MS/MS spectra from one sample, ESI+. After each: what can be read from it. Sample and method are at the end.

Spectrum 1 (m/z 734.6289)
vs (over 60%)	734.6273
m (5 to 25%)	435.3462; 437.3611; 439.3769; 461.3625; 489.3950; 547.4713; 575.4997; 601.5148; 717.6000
Composition C45H84NO6+; not identified further. Confidence 0.98. Retention time: 9.0 min.
Annotated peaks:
- 734.6273: precursor
- 717.6000: C45H81O6+ (NH3 lost)
- 547.4713: C35H63O4+ (C10H21NO2 lost)
- 489.3950: C31H53O4+
- 461.3625: C29H49O4+
- 439.3769: C27H51O4+
- 437.3611: C27H49O4+
- 435.3462: C27H47O4+

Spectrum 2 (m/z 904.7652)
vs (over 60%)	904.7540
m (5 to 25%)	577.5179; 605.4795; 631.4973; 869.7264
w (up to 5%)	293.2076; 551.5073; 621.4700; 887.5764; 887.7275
Ion formula probably C55H102NO8+. Retention time: 9.0 min.
Annotated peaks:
- 904.7540: precursor
- 869.7264: C55H97O7+ (H2O + NH3 lost)
- 631.4973: C39H67O6+
- 621.4700: C37H65O7+
- 605.4795: C37H65O6+
- 577.5179: C37H69O4+

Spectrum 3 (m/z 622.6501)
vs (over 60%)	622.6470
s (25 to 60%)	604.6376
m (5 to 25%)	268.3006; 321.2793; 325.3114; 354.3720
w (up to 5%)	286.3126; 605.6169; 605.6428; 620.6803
Likely formula C41H83NO2 ([M+H]+, ion C41H84NO2+). Confidence 0.98. Retention time: 9.1 min.
Candidates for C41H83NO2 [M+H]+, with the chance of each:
- CCCCCCCCCCCCCCCCCCCCCCC(=O)NC(C)C(O)CCCCCCCCCCCCCCC (in silico), p=0.18
- something else, p=0.82
Annotated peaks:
- 622.6470: precursor
- 604.6376: C41H82NO+ (H2O lost)
- 354.3720: C23H48NO+
- 325.3114: C21H41O2+
- 286.3126: C18H40NO+
- 268.3006: C18H38N+

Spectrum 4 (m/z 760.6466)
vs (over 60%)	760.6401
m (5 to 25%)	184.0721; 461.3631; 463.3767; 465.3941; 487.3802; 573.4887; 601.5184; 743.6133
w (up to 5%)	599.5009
Level 4: C47H86NO6+. Retention time: 9.1 min.
Annotated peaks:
- 760.6401: precursor
- 601.5184: C39H69O4+ (C8H17NO2 lost)
- 599.5009: C39H67O4+ (C8H19NO2 lost)
- 573.4887: C37H65O4+ (C10H21NO2 lost)
- 487.3802: C31H51O4+
- 465.3941: C29H53O4+
- 463.3767: C29H51O4+
- 461.3631: C29H49O4+

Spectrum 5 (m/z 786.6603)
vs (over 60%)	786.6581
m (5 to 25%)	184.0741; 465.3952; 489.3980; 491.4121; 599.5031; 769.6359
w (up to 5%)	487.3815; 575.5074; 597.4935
Precursor ion composition C49H88NO6+; no structure assigned. Retention time: 9.2 min.
Annotated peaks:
- 786.6581: precursor
- 769.6359: C49H85O6+ (NH3 lost)
- 599.5031: C39H67O4+ (C10H21NO2 lost)
- 597.4935: C39H65O4+ (C10H23NO2 lost)
- 575.5074: C37H67O4+
- 491.4121: C31H55O4+
- 489.3980: C31H53O4+
- 487.3815: C31H51O4+
- 465.3952: C29H53O4+

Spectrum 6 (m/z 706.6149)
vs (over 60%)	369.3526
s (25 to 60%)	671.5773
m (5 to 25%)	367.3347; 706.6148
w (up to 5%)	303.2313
Lipid CE 20:4;O (C47H76O3, [M+NH4]+); chains and positions are not fixed. Confidence 0.99. Retention time: 9.2 min.
Annotated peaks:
- 706.6148: precursor
- 671.5773: C47H75O2+ (H2O + NH3 lost)
- 369.3526: C27H45+
- 367.3347: C27H43+

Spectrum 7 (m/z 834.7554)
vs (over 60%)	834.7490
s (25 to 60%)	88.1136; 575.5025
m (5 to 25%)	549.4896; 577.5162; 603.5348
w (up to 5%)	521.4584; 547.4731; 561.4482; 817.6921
Composition C52H100NO6+; not identified further. Likely class: Glycerolipids. Confidence 0.92. Retention time: 9.5 min.
Annotated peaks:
- 834.7490: precursor
- 603.5348: C39H71O4+
- 577.5162: C37H69O4+
- 575.5025: C37H67O4+
- 549.4896: C35H65O4+
- 547.4731: C35H63O4+
- 521.4584: C33H61O4+

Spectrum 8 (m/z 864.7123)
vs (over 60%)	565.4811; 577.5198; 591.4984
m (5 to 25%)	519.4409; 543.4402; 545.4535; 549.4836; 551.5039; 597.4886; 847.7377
Ion formula probably C55H94NO6+. Retention time: 9.5 min.
Annotated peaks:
- 597.4886: C39H65O4+
- 591.4984: C37H67O5+
- 577.5198: C37H69O4+
- 565.4811: C35H65O5+
- 551.5039: C35H67O4+
- 545.4535: C35H61O4+
- 543.4402: C35H59O4+
- 519.4409: C33H59O4+

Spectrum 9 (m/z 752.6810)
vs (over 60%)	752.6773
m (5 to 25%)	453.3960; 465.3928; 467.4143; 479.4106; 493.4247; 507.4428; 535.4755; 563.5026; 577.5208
Composition C46H90NO6+; not identified further. Confidence 1.00. Retention time: 9.6 min.
Annotated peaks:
- 752.6773: precursor
- 577.5208: C37H69O4+ (C9H21NO2 lost)
- 563.5026: C36H67O4+ (C10H23NO2 lost)
- 535.4755: C34H63O4+
- 507.4428: C32H59O4+
- 493.4247: C31H57O4+
- 479.4106: C30H55O4+
- 467.4143: C29H55O4+
- 465.3928: C29H53O4+
- 453.3960: C28H53O4+

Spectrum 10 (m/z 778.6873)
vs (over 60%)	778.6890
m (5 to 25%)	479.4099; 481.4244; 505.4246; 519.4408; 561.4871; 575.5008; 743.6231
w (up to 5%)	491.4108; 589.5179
Ion formula probably C48H92NO6+. Retention time: 9.7 min.
Annotated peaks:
- 778.6890: precursor
- 589.5179: C38H69O4+ (C10H23NO2 lost)
- 575.5008: C37H67O4+
- 561.4871: C36H65O4+
- 519.4408: C33H59O4+
- 505.4246: C32H57O4+
- 491.4108: C31H55O4+
- 481.4244: C30H57O4+
- 479.4099: C30H55O4+

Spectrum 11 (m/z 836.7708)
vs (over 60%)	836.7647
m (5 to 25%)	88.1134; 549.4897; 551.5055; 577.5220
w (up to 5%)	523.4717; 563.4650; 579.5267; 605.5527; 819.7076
Composition C52H102NO6+; not identified further. Confidence 0.99. Retention time: 9.8 min.
Annotated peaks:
- 836.7647: precursor
- 605.5527: C39H73O4+
- 577.5220: C37H69O4+
- 551.5055: C35H67O4+
- 549.4897: C35H65O4+
- 523.4717: C33H63O4+

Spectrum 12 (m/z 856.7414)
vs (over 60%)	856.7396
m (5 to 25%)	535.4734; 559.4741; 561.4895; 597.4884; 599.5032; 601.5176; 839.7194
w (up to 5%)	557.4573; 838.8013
Composition C54H98NO6+; not identified further. Confidence 1.00. Retention time: 9.9 min.
Annotated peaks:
- 856.7396: precursor
- 839.7194: C54H95O6+ (NH3 lost)
- 601.5176: C39H69O4+
- 599.5032: C39H67O4+
- 597.4884: C39H65O4+
- 561.4895: C36H65O4+
- 559.4741: C36H63O4+
- 557.4573: C36H61O4+
- 535.4734: C34H63O4+

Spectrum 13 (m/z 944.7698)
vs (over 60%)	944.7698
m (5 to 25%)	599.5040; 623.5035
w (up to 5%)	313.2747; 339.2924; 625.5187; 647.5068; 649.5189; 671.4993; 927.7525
Level 3: TG 58:10 | C61H98O6 | [M+NH4]+. Retention time: 10.0 min.
Annotated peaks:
- 944.7698: precursor
- 927.7525: C61H99O6+ (NH3 lost)
- 671.4993: C45H67O4+
- 649.5189: C43H69O4+
- 647.5068: C43H67O4+
- 625.5187: C41H69O4+
- 623.5035: C41H67O4+
- 599.5040: C39H67O4+
- 313.2747: C19H37O3+

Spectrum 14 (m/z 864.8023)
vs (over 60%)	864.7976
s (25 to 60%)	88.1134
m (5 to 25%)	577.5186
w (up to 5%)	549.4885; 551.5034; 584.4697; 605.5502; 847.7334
Composition C54H106NO6+; not identified further. Confidence 0.98. Retention time: 10.0 min.
Annotated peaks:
- 864.7976: precursor
- 605.5502: C39H73O4+
- 577.5186: C37H69O4+
- 551.5034: C35H67O4+
- 549.4885: C35H65O4+

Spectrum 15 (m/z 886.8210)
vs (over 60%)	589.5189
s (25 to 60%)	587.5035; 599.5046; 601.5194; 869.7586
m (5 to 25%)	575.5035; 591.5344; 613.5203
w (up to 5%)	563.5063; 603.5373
Formula C57H104O5 ([M+NH4]+), rings plus double bonds: 6. No structure assigned. Retention time: 10.3 min.
Annotated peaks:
- 603.5373: C39H71O4+
- 601.5194: C39H69O4+
- 591.5344: C38H71O4+
- 589.5189: C38H69O4+
- 587.5035: C38H67O4+
- 575.5035: C37H67O4+
- 563.5063: C36H67O4+

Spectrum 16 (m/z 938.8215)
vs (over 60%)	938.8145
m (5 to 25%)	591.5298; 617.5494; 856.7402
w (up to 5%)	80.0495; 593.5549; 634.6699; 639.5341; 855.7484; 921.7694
Composition C60H108NO6+; not identified further. Confidence 0.99. Retention time: 10.5 min.
Annotated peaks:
- 938.8145: precursor
- 856.7402: C54H98NO6+ (C6H10 lost)
- 855.7484: C55H99O6+ (C5H9N lost)
- 639.5341: C42H71O4+
- 617.5494: C40H73O4+

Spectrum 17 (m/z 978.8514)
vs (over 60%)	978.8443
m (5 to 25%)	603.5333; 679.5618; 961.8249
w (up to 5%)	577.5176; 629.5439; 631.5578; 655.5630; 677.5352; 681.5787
Lipid: TG 60:7 (C63H108O6, [M+NH4]+). Retention time: 10.6 min.
Annotated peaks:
- 978.8443: precursor
- 961.8249: C63H109O6+ (NH3 lost)
- 681.5787: C45H77O4+
- 679.5618: C45H75O4+
- 655.5630: C43H75O4+
- 603.5333: C39H71O4+
- 577.5176: C37H69O4+

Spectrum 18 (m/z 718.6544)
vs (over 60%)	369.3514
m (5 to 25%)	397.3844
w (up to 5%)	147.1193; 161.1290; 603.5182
CE 22:4, C49H80O2, [M+NH4]+; cholesteryl ester by its class-specific fragments. The chain is known only by its carbons and double bonds. Retention time: 10.8 min.
Annotated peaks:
- 603.5182: C42H67O2+ (C7H17N lost)
- 397.3844: C29H49+
- 369.3514: C27H45+

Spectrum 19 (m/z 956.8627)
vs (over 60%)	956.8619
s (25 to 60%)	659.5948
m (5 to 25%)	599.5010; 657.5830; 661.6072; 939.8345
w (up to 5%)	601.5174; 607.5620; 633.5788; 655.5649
Composition C61H114NO6+; not identified further. Confidence 1.00. Retention time: 10.9 min.
Annotated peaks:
- 956.8619: precursor
- 939.8345: C61H111O6+ (NH3 lost)
- 659.5948: C43H79O4+
- 657.5830: C43H77O4+
- 655.5649: C43H75O4+
- 633.5788: C41H77O4+
- 601.5174: C39H69O4+
- 599.5010: C39H67O4+

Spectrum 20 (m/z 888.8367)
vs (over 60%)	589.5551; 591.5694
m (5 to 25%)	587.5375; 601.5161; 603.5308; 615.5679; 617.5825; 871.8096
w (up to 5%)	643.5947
Ion formula probably C57H110NO5+. Retention time: 11.0 min.
Annotated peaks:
- 871.8096: C57H107O5+ (NH3 lost)
- 615.5679: C41H75O3+
- 591.5694: C39H75O3+
- 589.5551: C39H73O3+
- 587.5375: C39H71O3+

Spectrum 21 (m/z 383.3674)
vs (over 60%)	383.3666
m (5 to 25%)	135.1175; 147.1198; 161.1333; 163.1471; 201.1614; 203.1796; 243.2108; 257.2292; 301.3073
Composition C28H47+; not identified further. Likely class: Steroids and steroid derivatives. Confidence 0.95. Retention time: 11.1 min.
Annotated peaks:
- 383.3666: precursor
- 243.2108: C18H27+ (C10H20 lost)
- 203.1796: C15H23+ (C13H24 lost)
- 163.1471: C12H19+
- 161.1333: C12H17+
- 135.1175: C10H15+

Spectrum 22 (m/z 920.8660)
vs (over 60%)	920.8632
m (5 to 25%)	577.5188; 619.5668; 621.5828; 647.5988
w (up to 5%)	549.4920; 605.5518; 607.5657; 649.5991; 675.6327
Composition C58H114NO6+; not identified further. Confidence 1.00. Retention time: 11.2 min.
Annotated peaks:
- 920.8632: precursor
- 675.6327: C44H83O4+
- 647.5988: C42H79O4+
- 621.5828: C40H77O4+
- 619.5668: C40H75O4+
- 607.5657: C39H75O4+
- 605.5518: C39H73O4+
- 577.5188: C37H69O4+
- 549.4920: C35H65O4+

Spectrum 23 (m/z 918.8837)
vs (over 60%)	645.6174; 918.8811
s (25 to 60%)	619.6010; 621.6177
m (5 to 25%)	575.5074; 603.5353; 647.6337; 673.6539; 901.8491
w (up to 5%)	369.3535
Ion formula probably C59H116NO5+. Retention time: 11.4 min.
Annotated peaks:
- 918.8811: precursor
- 673.6539: C45H85O3+
- 647.6337: C43H83O3+
- 645.6174: C43H81O3+
- 621.6177: C41H81O3+
- 619.6010: C41H79O3+
- 369.3535: C27H45+

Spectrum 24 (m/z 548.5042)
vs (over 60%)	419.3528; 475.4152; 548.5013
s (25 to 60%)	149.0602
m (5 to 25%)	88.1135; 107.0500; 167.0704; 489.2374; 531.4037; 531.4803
Composition C35H66NO3+; not identified further. Confidence 1.00. Retention time: 15.4 min.
Annotated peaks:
- 548.5013: precursor
- 531.4803: C35H63O3+ (NH3 lost)
- 475.4152: C31H55O3+ (C4H11N lost)
- 419.3528: C27H47O3+ (C8H19N lost)
- 167.0704: C9H11O3+
- 149.0602: C9H9O2+
- 107.0500: C7H7O+

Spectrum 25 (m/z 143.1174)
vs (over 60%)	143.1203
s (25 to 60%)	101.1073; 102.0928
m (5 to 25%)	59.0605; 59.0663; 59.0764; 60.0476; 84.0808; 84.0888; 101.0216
Composition C7H15N2O+; not identified further. Confidence 0.97. Retention time: 18.2 min.
Annotated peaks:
- 102.0928: C5H12NO+ (C2H3N lost)
- 101.1073: C5H13N2+ (C2H2O lost)
- 84.0808: C5H10N+ (C2H5NO lost)
- 59.0605: C2H7N2+ (C5H8O lost)

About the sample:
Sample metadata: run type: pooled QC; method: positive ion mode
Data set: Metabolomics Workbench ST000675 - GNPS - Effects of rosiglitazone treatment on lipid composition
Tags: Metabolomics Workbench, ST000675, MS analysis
